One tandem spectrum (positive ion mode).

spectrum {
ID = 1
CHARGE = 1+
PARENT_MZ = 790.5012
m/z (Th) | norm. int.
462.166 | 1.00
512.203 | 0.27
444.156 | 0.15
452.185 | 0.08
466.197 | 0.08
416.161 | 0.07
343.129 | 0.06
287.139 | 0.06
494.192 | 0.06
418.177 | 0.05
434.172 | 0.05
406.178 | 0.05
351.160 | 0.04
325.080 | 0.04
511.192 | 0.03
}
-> No annotation. It comes off at 523 s.

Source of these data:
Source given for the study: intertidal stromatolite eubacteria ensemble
Acquired on: Q Exactive
Preparation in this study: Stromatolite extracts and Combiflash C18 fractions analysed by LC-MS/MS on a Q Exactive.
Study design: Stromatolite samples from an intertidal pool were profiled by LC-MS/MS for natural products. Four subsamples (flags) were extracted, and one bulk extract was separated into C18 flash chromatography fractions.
This injection: setting: intertidal pool
Data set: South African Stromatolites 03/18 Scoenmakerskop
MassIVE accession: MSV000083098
